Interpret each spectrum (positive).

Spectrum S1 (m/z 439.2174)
Mz 55.055, h 1; Mz 83.086, h 3; Mz 93.070, h 2; Mz 97.101, h 15, label C7H13+; Mz 107.086, h 6, label C8H11+; Mz 109.101, h 1; Mz 125.096, h 37, label C8H13O+; Mz 135.080, h 6, label C9H11O+; Mz 153.091, h 11, label C9H13O2+; Mz 157.122, h 4, label C9H17O2+; Mz 171.102, h 4, label C9H15O3+; Mz 189.112, h 16, label C9H17O4+; Mz 203.128, h 56, label C10H19O4+; Mz 217.808, h 3; Mz 227.128, h 22, label C12H19O4+; Mz 245.139, h 11, label C12H21O5+; Mz 259.154, h 100, label C13H23O5+; Mz 277.165, h 2
C19H35O11+; most likely C19H34O11 as [M+H]+. No structure assigned. Elutes at 13.5 min.

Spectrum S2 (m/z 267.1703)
Mz 70.065, h 10, label C4H8N+; Mz 98.984, h 9; Mz 116.071, h 9, label C5H10NO2+; Mz 133.101, h 15, label C10H13+; Mz 149.096, h 7, label C10H13O+; Mz 152.107, h 16, label C9H14NO+; Mz 193.086, h 7, label C11H13O3+ (C3H10N2 lost); Mz 203.154, h 88, label C13H19N2+ (CH2O2 + H2O lost); Mz 204.138, h 6, label C13H18NO+ (CH5NO2 lost); Mz 205.170, h 12, label C13H21N2+ (CH2O3 lost); Mz 213.127, h 6; Mz 221.165, h 84, label C13H21N2O+ (CH2O2 lost); Mz 231.138, h 7; Mz 232.125, h 7; Mz 239.175, h 8, label C13H23N2O2+ (CO lost); Mz 249.148, h 7; Mz 249.196, h 6; Mz 267.170, h 100, label C14H23N2O3+ precursor
The ion is C14H23N2O3+. Elutes at 12.3 min.

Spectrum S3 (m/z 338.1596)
Mz 192.066, h 37, label C10H10NO3+; Mz 206.117, h 2; Mz 208.061, h 1; Mz 218.954, h 2; Mz 224.091, h 3; Mz 224.128, h 1; Mz 246.112, h 5, label C14H16NO3+ (C3H8O3 lost); Mz 260.128, h 15, label C15H18NO3+ (C2H6O3 lost); Mz 266.092, h 1; Mz 288.123, h 100, label C16H18NO4+ (CH6O2 lost); Mz 288.195, h 3; Mz 292.154, h 5, label C16H22NO4+ (CH2O2 lost); Mz 306.134, h 12, label C16H20NO5+ (CH4O lost); Mz 306.206, h 40; Mz 320.149, h 89, label C17H22NO5+ (H2O lost); Mz 320.184, h 2; Mz 320.222, h 2; Mz 338.160, h 51, label C17H24NO6+ precursor
C17H24NO6+; most likely C17H23NO6 as [M+H]+. No structure assigned. Elutes at 13.6 min.

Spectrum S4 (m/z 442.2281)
Mz 83.086, h 7, label C6H11+; Mz 111.080, h 9, label C7H11O+; Mz 139.075, h 6, label C8H11O2+; Mz 143.107, h 3; Mz 157.086, h 10, label C8H13O3+; Mz 175.097, h 10, label C8H15O4+; Mz 189.112, h 32, label C9H17O4+; Mz 213.112, h 13, label C11H17O4+; Mz 215.987, h 2; Mz 231.123, h 6, label C11H19O5+; Mz 244.933, h 1; Mz 245.138, h 100, label C12H21O5+; Mz 263.149, h 6, label C12H23O6+
C18H36NO11+; most likely C18H32O11 as [M+NH4]+. No structure assigned. Elutes at 12.5 min.

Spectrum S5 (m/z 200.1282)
Mz 69.070, h 14, label C5H9+; Mz 70.073, h 5; Mz 93.070, h 3; Mz 95.086, h 13, label C7H11+; Mz 97.101, h 2; Mz 111.117, h 43, label C8H15+ (C2H3NO3 lost); Mz 112.120, h 6; Mz 121.101, h 44; Mz 122.104, h 3; Mz 138.128, h 9, label C9H16N+ (CH2O3 lost); Mz 139.112, h 38, label C9H15O+ (CH3NO2 lost); Mz 154.123, h 2; Mz 156.138, h 100, label C9H18NO+ (CO2 lost); Mz 159.138, h 2; Mz 164.152, h 2; Mz 182.118, h 51, label C10H16NO2+ (H2O lost); Mz 183.102, h 2; Mz 200.128, h 39, label C10H18NO3+ precursor
The ion is C10H18NO3+. Elutes at 13.5 min.

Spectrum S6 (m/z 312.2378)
Mz 59.049, h 26, label C3H7O+; Mz 100.112, h 5; Mz 103.075, h 100, label C5H11O2+; Mz 114.128, h 3; Mz 117.091, h 4; Mz 125.096, h 2; Mz 154.122, h 2; Mz 161.117, h 26, label C8H17O3+; Mz 172.133, h 4; Mz 207.162, h 2; Mz 219.159, h 2; Mz 254.211, h 3; Mz 264.841, h 2; Mz 266.175, h 5; Mz 277.143, h 5; Mz 294.170, h 17; Mz 294.208, h 2; Mz 295.212, h 21, label C14H31O6+ (NH3 lost)
C14H34NO6+; most likely C14H30O6 as [M+NH4]+. No structure assigned. Elutes at 13.1 min.

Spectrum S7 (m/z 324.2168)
Mz 84.044, h 1; Mz 113.060, h 1; Mz 116.071, h 3; Mz 137.096, h 1; Mz 165.091, h 2; Mz 189.919, h 1; Mz 199.116, h 1; Mz 212.117, h 3; Mz 215.892, h 6; Mz 260.129, h 1; Mz 288.123, h 2; Mz 288.196, h 19, label C18H26NO2+ (2 H2O lost); Mz 289.165, h 1; Mz 291.056, h 2; Mz 306.134, h 3; Mz 306.206, h 100, label C18H28NO3+ (H2O lost); Mz 310.828, h 1; Mz 324.216, h 29, label C18H30NO4+ precursor
C18H30NO4+; most likely C18H29NO4 as [M+H]+. No structure assigned. Elutes at 12.8 min.
Chance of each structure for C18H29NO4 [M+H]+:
12% CCCCCC(O)C=CCN(C)CC(O)c1ccc(O)c(O)c1
88% something else

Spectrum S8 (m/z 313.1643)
Mz 57.034, h 6, label C3H5O+; Mz 73.028, h 6, label C3H5O2+; Mz 75.044, h 42, label C3H7O2+; Mz 81.070, h 19, label C6H9+; Mz 87.044, h 16, label C4H7O2+; Mz 91.054, h 7, label C7H7+; Mz 107.086, h 100, label C8H11+; Mz 109.065, h 18, label C7H9O+; Mz 119.086, h 5, label C9H11+; Mz 121.101, h 6; Mz 123.080, h 6, label C8H11O+; Mz 131.086, h 11, label C10H11+; Mz 139.015, h 8; Mz 147.080, h 7, label C10H11O+; Mz 149.096, h 50, label C10H13O+; Mz 191.107, h 7, label C12H15O2+; Mz 197.058, h 8; Mz 277.143, h 5, label C16H21O4+ (2 H2O lost)
The ion is C16H25O6+. Elutes at 13.1 min.

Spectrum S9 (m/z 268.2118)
Mz 57.034, h 7, label C3H5O+; Mz 59.049, h 100, label C3H7O+; Mz 117.091, h 74, label C6H13O2+; Mz 133.101, h 10, label C10H13+; Mz 134.104, h 8; Mz 135.101, h 9, label C6H15O3+; Mz 173.096, h 6; Mz 175.133, h 23, label C9H19O3+ (C3H11NO2 lost); Mz 195.101, h 6; Mz 222.149, h 9; Mz 229.143, h 6; Mz 250.107, h 7; Mz 250.144, h 12; Mz 250.303, h 5; Mz 251.185, h 94, label C12H27O5+ (NH3 lost); Mz 268.209, h 9, label C12H30NO5+ precursor
C12H30NO5+; most likely C12H26O5 as [M+NH4]+. No structure assigned. Elutes at 12.0 min.
Chance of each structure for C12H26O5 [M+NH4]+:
48% 3-[3-[3-(3-hydroxypropoxy)propoxy]propoxy]propan-1-ol, OCCCOCCCOCCCOCCCO
23% Tetrapropylene glycol, CC(O)COC(C)COC(C)COC(C)CO
29% something else

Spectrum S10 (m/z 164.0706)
Mz 57.070, h 2; Mz 58.074, h 2; Mz 89.060, h 4; Mz 90.063, h 3; Mz 91.054, h 3, label C7H7+ (C2H3NO2 lost); Mz 93.070, h 11, label C7H9+ (C2HNO2 lost); Mz 95.049, h 2, label C6H7O+ (C3H3NO lost); Mz 102.100, h 2; Mz 107.070, h 1; Mz 108.081, h 17, label C7H10N+ (C2O2 lost); Mz 118.065, h 1, label C8H8N+ (CH2O2 lost); Mz 119.049, h 2, label C8H7O+ (CH3NO lost); Mz 121.065, h 3, label C8H9O+ (HNCO lost); Mz 122.060, h 2, label C7H8NO+ (C2H2O lost); Mz 136.076, h 18, label C8H10NO+ (CO lost); Mz 146.060, h 1, label C9H8NO+ (H2O lost); Mz 149.047, h 1; Mz 164.071, h 100, label C9H10NO2+ precursor
C9H10NO2+; most likely C9H9NO2 as [M+H]+. No structure assigned. Elutes at 12.1 min.

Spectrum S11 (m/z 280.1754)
Mz 55.055, h 1; Mz 69.034, h 1; Mz 83.086, h 4; Mz 97.101, h 13, label C7H13+; Mz 107.085, h 5, label C8H11+; Mz 125.096, h 34, label C8H13O+; Mz 135.080, h 3; Mz 143.107, h 2; Mz 149.023, h 13; Mz 150.027, h 12; Mz 153.091, h 3; Mz 171.101, h 8, label C9H15O3+; Mz 189.112, h 67, label C9H17O4+ (C3H9NO2 lost); Mz 203.090, h 2; Mz 227.128, h 100, label C12H19O4+ (2 H2O + NH3 lost); Mz 245.138, h 93, label C12H21O5+ (H2O + NH3 lost); Mz 248.164, h 2; Mz 262.180, h 5
C12H26NO6+; most likely C12H22O6 as [M+NH4]+. No structure assigned. Elutes at 12.7 min.

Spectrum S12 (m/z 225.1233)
Mz 71.049, h 7, label C4H7O+; Mz 99.044, h 54, label C5H7O2+; Mz 107.086, h 17, label C8H11+; Mz 109.065, h 16, label C7H9O+; Mz 111.080, h 12, label C7H11O+; Mz 121.101, h 6; Mz 123.080, h 14, label C8H11O+; Mz 123.117, h 8, label C9H15+; Mz 125.096, h 8, label C8H13O+; Mz 137.096, h 6, label C9H13O+ (C2H4N2O2 lost); Mz 147.117, h 8; Mz 149.096, h 19, label C10H13O+ (CH4N2O2 lost); Mz 165.128, h 12; Mz 167.107, h 38, label C10H15O2+ (CH2N2O lost); Mz 183.138, h 43; Mz 189.127, h 14; Mz 190.086, h 100, label C11H12NO2+ (H2O + NH3 lost); Mz 207.138, h 30
The ion is C11H17N2O3+. This ion alone may not settle the call. Elutes at 12.9 min.

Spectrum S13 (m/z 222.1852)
Mz 87.044, h 27; Mz 105.033, h 1; Mz 111.080, h 1; Mz 138.100, h 1; Mz 176.107, h 1; Mz 176.152, h 2; Mz 194.162, h 2; Mz 204.102, h 2; Mz 204.138, h 1; Mz 204.175, h 100, label C14H22N+ (H2O lost); Mz 205.143, h 1; Mz 222.185, h 22, label C14H24NO+ precursor
C14H24NO+; most likely C14H23NO as [M+H]+. No structure assigned. Elutes at 13.5 min.

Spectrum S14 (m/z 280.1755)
Mz 83.086, h 23, label C6H11+; Mz 111.081, h 24, label C7H11O+; Mz 115.039, h 8, label C5H7O3+; Mz 120.081, h 5; Mz 139.075, h 17, label C8H11O2+; Mz 143.107, h 7, label C8H15O2+; Mz 149.023, h 33; Mz 150.027, h 28; Mz 157.086, h 23; Mz 175.097, h 19, label C8H15O4+; Mz 189.112, h 68, label C9H17O4+ (C3H9NO2 lost); Mz 202.086, h 3; Mz 213.112, h 21, label C11H17O4+ (CH9NO2 lost); Mz 231.123, h 11, label C11H19O5+ (CH7NO lost); Mz 234.113, h 3; Mz 245.139, h 100, label C12H21O5+ (H2O + NH3 lost); Mz 248.092, h 4; Mz 262.144, h 4
C12H26NO6+; most likely C12H22O6 as [M+NH4]+. No structure assigned. Elutes at 13.5 min.

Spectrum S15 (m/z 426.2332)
Mz 81.034, h 4; Mz 83.049, h 4; Mz 109.028, h 3; Mz 109.101, h 25, label C8H13+; Mz 111.044, h 7, label C6H7O2+; Mz 127.039, h 5, label C6H7O3+; Mz 129.055, h 14, label C6H9O3+; Mz 155.106, h 15, label C9H15O2+; Mz 173.045, h 5, label C7H9O5+; Mz 173.117, h 100, label C9H17O3+; Mz 189.112, h 6, label C9H17O4+; Mz 209.118, h 5, label C12H17O3+; Mz 218.004, h 7; Mz 229.144, h 61, label C12H21O4+; Mz 247.154, h 6, label C12H23O5+; Mz 299.149, h 51, label C15H23O6+; Mz 317.160, h 20, label C15H25O7+; Mz 426.228, h 3
C18H36NO10+; most likely C18H32O10 as [M+NH4]+. No structure assigned. Elutes at 12.2 min.

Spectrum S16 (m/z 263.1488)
Mz 69.070, h 11, label C5H9+; Mz 81.070, h 7, label C6H9+; Mz 83.086, h 77, label C6H11+; Mz 93.070, h 9, label C7H9+; Mz 111.080, h 57, label C7H11O+; Mz 123.044, h 10, label C7H7O2+; Mz 139.039, h 15, label C7H7O3+; Mz 139.075, h 39, label C8H11O2+; Mz 143.107, h 16, label C8H15O2+; Mz 157.086, h 44, label C8H13O3+; Mz 175.097, h 40, label C8H15O4+ (C4H8O2 lost); Mz 181.086, h 8, label C10H13O3+ (C2H10O3 lost); Mz 189.112, h 100, label C9H17O4+ (C3H6O2 lost); Mz 213.112, h 45, label C11H17O4+ (CH6O2 lost); Mz 228.167, h 9; Mz 231.123, h 13, label C11H19O5+ (CH4O lost); Mz 245.116, h 9; Mz 245.139, h 88, label C12H21O5+ (H2O lost)
C12H23O6+; most likely C12H22O6 as [M+H]+. No structure assigned. Elutes at 12.6 min.

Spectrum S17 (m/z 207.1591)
Mz 55.055, h 8, label C4H7+; Mz 57.070, h 14, label C4H9+ (piece *CCCC); Mz 73.065, h 3; Mz 83.086, h 7, label C6H11+; Mz 89.060, h 100, label C4H9O2+ (piece *CCOCCO); Mz 101.096, h 21, label C6H13O+ (piece *CCOCCCC); Mz 107.070, h 6, label C4H11O3+ (piece *OCCOCCO); Mz 111.081, h 2; Mz 123.081, h 2; Mz 133.086, h 20, label C6H13O3+ (piece *CCOCCOCCO); Mz 145.122, h 6, label C8H17O2+ (piece *CCOCCOCCCC); Mz 147.117, h 3; Mz 149.096, h 4; Mz 151.075, h 3; Mz 151.097, h 16, label C6H15O4+ (piece *OCCOCCOCCO); Mz 165.127, h 2; Mz 189.127, h 3; Mz 207.158, h 4, label C10H23O4+ precursor
Triethylene glycol monobutyl ether, CCCCOCCOCCOCCO; C10H22O4, [M+H]+. No standard was run. Elutes at 13.2 min.
Chance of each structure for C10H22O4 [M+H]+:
94% Triethylene glycol monobutyl ether, CCCCOCCOCCOCCO
6% something else

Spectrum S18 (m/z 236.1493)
Mz 67.054, h 2; Mz 109.101, h 12, label C8H13+; Mz 119.086, h 1; Mz 137.096, h 1; Mz 155.107, h 14, label C9H15O2+ (CH7NO3 lost); Mz 159.065, h 8, label C7H11O4+ (C3H11NO lost); Mz 172.998, h 1; Mz 173.117, h 100, label C9H17O3+ (CH5NO2 lost); Mz 180.111, h 1; Mz 183.102, h 3; Mz 190.159, h 1; Mz 201.112, h 13, label C10H17O4+ (H2O + NH3 lost); Mz 204.139, h 2; Mz 219.123, h 4
The ion is C10H22NO5+. Elutes at 12.3 min.

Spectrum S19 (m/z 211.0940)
Mz 91.054, h 6, label C7H7+; Mz 95.085, h 13, label C7H11+; Mz 105.034, h 26, label C7H5O+; Mz 109.065, h 5, label C7H9O+; Mz 109.101, h 13, label C8H13+; Mz 123.117, h 6; Mz 133.101, h 7; Mz 137.096, h 6, label C9H13O+ (H3NaO3 lost); Mz 147.117, h 6; Mz 151.075, h 9, label C9H11O2+ (H5NaO2 lost); Mz 151.112, h 9; Mz 165.091, h 12; Mz 175.112, h 11; Mz 175.148, h 6; Mz 179.071, h 5; Mz 193.122, h 15; Mz 193.159, h 5; Mz 211.094, h 100, label C9H16NaO4+ precursor
C9H16NaO4+; most likely C9H16O4 as [M+Na]+. No structure assigned. This ion alone may not settle the call. Elutes at 13.1 min.

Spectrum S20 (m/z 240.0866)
Mz 123.081, h 2; Mz 152.108, h 3; Mz 162.055, h 10, label C9H8NO2+ (C2H6O3 lost); Mz 163.075, h 2; Mz 163.112, h 2; Mz 180.065, h 15, label C9H10NO3+ (C2H4O2 lost); Mz 190.050, h 5, label C10H8NO3+ (CH6O2 lost); Mz 194.081, h 5, label C10H12NO3+ (CH2O2 lost); Mz 198.113, h 2; Mz 205.122, h 6; Mz 208.061, h 100, label C10H10NO4+ (CH4O lost); Mz 217.138, h 5; Mz 222.076, h 15, label C11H12NO4+ (H2O lost); Mz 222.112, h 3; Mz 222.122, h 3; Mz 222.149, h 5; Mz 223.133, h 12; Mz 240.084, h 2
C11H14NO5+; most likely C11H13NO5 as [M+H]+. No structure assigned. Elutes at 12.9 min.

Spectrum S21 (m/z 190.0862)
Mz 91.054, h 2, label C7H7+ (C4H5NO2 lost); Mz 95.049, h 1; Mz 109.101, h 2; Mz 117.070, h 1; Mz 121.065, h 24, label C8H9O+ (C3H3NO lost); Mz 133.052, h 1; Mz 134.060, h 1; Mz 134.096, h 5, label C9H12N+ (C2O2 lost); Mz 137.096, h 1; Mz 145.065, h 2, label C10H9O+ (CH3NO lost); Mz 146.060, h 1; Mz 147.068, h 6, label C9H9NO+•; Mz 155.107, h 1; Mz 162.091, h 39, label C10H12NO+ (CO lost); Mz 167.056, h 1; Mz 173.117, h 1; Mz 175.063, h 3; Mz 190.086, h 100, label C11H12NO2+ precursor
The ion is C11H12NO2+. Elutes at 12.9 min.

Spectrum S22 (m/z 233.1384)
Mz 81.070, h 5, label C6H9+; Mz 91.054, h 8, label C7H7+; Mz 93.070, h 5, label C7H9+; Mz 105.070, h 7, label C8H9+; Mz 107.086, h 10, label C8H11+; Mz 109.101, h 25, label C8H13+; Mz 115.075, h 5; Mz 119.086, h 5, label C9H11+; Mz 121.101, h 4; Mz 123.117, h 7, label C9H15+; Mz 127.075, h 4; Mz 133.101, h 100, label C10H13+; Mz 151.112, h 98, label C10H15O+ (CH6O4 lost); Mz 161.096, h 24, label C11H13O+ (H8O4 lost); Mz 169.122, h 27, label C10H17O2+ (CH2O2 + H2O lost); Mz 179.107, h 42, label C11H15O2+ (3 H2O lost); Mz 197.117, h 17, label C11H17O3+ (2 H2O lost); Mz 215.128, h 89, label C11H19O4+ (H2O lost)
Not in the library, but it fragments like Hydroxysebacic acid (O=C(O)CCCCCCC(O)CC(=O)O) offset by +14.0157 = +CH2. So [M+H]+ of C11H20O5. Most simply one more CH2 (methylated form or homolog), position undetermined. The scaffold is a hypothesis. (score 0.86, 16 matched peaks). Elutes at 12.9 min.

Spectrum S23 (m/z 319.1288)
Mz 214.087, h 3; Mz 216.102, h 3; Mz 228.089, h 7; Mz 228.101, h 3; Mz 229.097, h 4; Mz 240.090, h 3; Mz 241.097, h 6, label C14H13N2O2+ (C2H6O3 lost); Mz 245.092, h 3; Mz 255.113, h 12, label C15H15N2O2+ (CH2O2 + H2O lost); Mz 256.097, h 5, label C15H14NO3+ (CH5NO2 lost); Mz 257.129, h 3; Mz 259.108, h 8, label C14H15N2O3+ (C2H4O2 lost); Mz 273.123, h 34, label C15H17N2O3+ (CH2O2 lost); Mz 283.108, h 12, label C16H15N2O3+ (2 H2O lost); Mz 283.154, h 3; Mz 301.118, h 100, label C16H17N2O4+ (H2O lost); Mz 301.163, h 3; Mz 319.129, h 43, label C16H19N2O5+ precursor
C16H19N2O5+; most likely C16H18N2O5 as [M+H]+. No structure assigned. Elutes at 12.8 min.

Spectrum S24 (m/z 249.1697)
Mz 57.034, h 6, label C3H5O+; Mz 57.070, h 8, label C4H9+; Mz 59.049, h 100, label C3H7O+; Mz 75.044, h 8, label C3H7O2+; Mz 93.070, h 9, label C7H9+; Mz 97.065, h 14, label C6H9O+; Mz 107.085, h 6, label C8H11+; Mz 115.075, h 72, label C6H11O2+; Mz 117.091, h 17, label C6H13O2+; Mz 133.086, h 6, label C6H13O3+; Mz 137.060, h 22; Mz 149.096, h 9, label C10H13O+; Mz 150.067, h 6; Mz 161.096, h 32, label C11H13O+ (CH12O4 lost); Mz 175.015, h 7; Mz 231.102, h 7; Mz 231.138, h 7; Mz 249.168, h 8, label C12H25O5+ precursor
C12H25O5+; most likely C12H24O5 as [M+H]+. No structure assigned. Elutes at 12.0 min.
Chance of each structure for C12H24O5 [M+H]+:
8% 2-[2-[2-(oxiran-2-ylmethoxy)propoxy]propoxy]propan-1-ol, CC(CO)OCC(C)OCC(C)OCC1CO1
7% CC(O)COC(C)COC(C)COCC1CO1
85% something else

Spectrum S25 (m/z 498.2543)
Mz 91.967, h 3; Mz 121.101, h 7; Mz 135.117, h 5, label C10H15+; Mz 139.112, h 4, label C9H15O+; Mz 158.990, h 4; Mz 163.112, h 4, label C11H15O+; Mz 181.122, h 8, label C11H17O2+; Mz 217.115, h 14; Mz 227.128, h 9, label C12H19O4+; Mz 243.227, h 3; Mz 245.138, h 43, label C12H21O5+; Mz 301.165, h 100, label C15H25O6+; Mz 319.176, h 9, label C15H27O7+; Mz 412.263, h 3; Mz 477.375, h 3; Mz 493.011, h 3
C21H40NO12+; most likely C21H36O12 as [M+NH4]+. No structure assigned. Elutes at 12.1 min.

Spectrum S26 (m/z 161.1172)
Mz 55.055, h 18, label C4H7+; Mz 59.049, h 3, label C3H7O+; Mz 67.054, h 2, label C5H7+ (C3H10O3 lost); Mz 69.070, h 18, label C5H9+ (C3H8O3 lost); Mz 83.086, h 100, label C6H11+ (C2H6O3 lost); Mz 87.044, h 8; Mz 93.070, h 6, label C7H9+ (CH8O3 lost); Mz 101.060, h 10; Mz 105.070, h 3; Mz 107.086, h 3; Mz 111.080, h 39, label C7H11O+ (CH6O2 lost); Mz 119.086, h 3; Mz 129.055, h 7; Mz 129.091, h 21; Mz 133.065, h 11; Mz 133.101, h 4; Mz 143.086, h 3; Mz 143.107, h 7, label C8H15O2+ (H2O lost)
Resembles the [M+H-H2O]+ spectrum of Suberic acid (O=C(O)CCCCCCC(=O)O, m/z 157.0859); the precursor differs by +H4. Ion formula C8H17O3+. The formula is firmer than the structure. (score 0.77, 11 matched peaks). Elutes at 12.8 min.

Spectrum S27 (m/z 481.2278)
Mz 98.126, h 5; Mz 106.848, h 5; Mz 109.938, h 5; Mz 113.862, h 5; Mz 121.101, h 16; Mz 132.883, h 5; Mz 135.117, h 7, label C10H15+; Mz 139.112, h 10, label C9H15O+; Mz 145.101, h 7, label C11H13+; Mz 163.112, h 19, label C11H15O+; Mz 181.122, h 10, label C11H17O2+; Mz 194.999, h 5; Mz 227.128, h 20, label C12H19O4+; Mz 245.138, h 71, label C12H21O5+; Mz 265.144, h 6; Mz 283.154, h 20, label C15H23O5+; Mz 301.165, h 100, label C15H25O6+; Mz 350.893, h 5
C21H37O12+; most likely C21H36O12 as [M+H]+. No structure assigned. Elutes at 12.2 min.

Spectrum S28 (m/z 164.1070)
Mz 57.070, h 3; Mz 58.074, h 2; Mz 89.060, h 3; Mz 90.063, h 3; Mz 91.054, h 3; Mz 93.070, h 8, label C7H9+ (C3H5NO lost); Mz 102.100, h 1; Mz 105.070, h 2; Mz 108.081, h 11, label C7H10N+ (C3H4O lost); Mz 119.049, h 2; Mz 119.086, h 2; Mz 121.065, h 2; Mz 121.101, h 100; Mz 122.060, h 1; Mz 136.076, h 13, label C8H10NO+ (C2H4 lost); Mz 146.068, h 1; Mz 147.081, h 8, label C10H11O+ (NH3 lost); Mz 164.107, h 50, label C10H14NO+ precursor
The ion is C10H14NO+. Likely class: Benzene and substituted derivatives. Elutes at 13.5 min.

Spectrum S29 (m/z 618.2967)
Mz 85.029, h 2; Mz 97.101, h 4, label C7H13+; Mz 107.086, h 2; Mz 125.096, h 12, label C8H13O+; Mz 127.039, h 2; Mz 135.081, h 3; Mz 145.050, h 2; Mz 153.091, h 3; Mz 157.123, h 2; Mz 163.060, h 2; Mz 171.102, h 2; Mz 189.112, h 9, label C9H17O4+; Mz 203.128, h 28, label C10H19O4+; Mz 219.954, h 2; Mz 227.128, h 11, label C12H19O4+; Mz 245.138, h 6, label C12H21O5+; Mz 259.154, h 100, label C13H23O5+; Mz 277.165, h 15, label C13H25O6+
C25H48NO16+; most likely C25H44O16 as [M+NH4]+. No structure assigned. Elutes at 12.9 min.

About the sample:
Source given for the study: environmental samples
Preparation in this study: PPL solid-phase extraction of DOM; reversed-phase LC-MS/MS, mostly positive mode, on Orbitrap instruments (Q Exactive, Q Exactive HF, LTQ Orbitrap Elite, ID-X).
Sample metadata: method: laboratory 24; material: algae extract; extract: PPL solid-phase extraction
Data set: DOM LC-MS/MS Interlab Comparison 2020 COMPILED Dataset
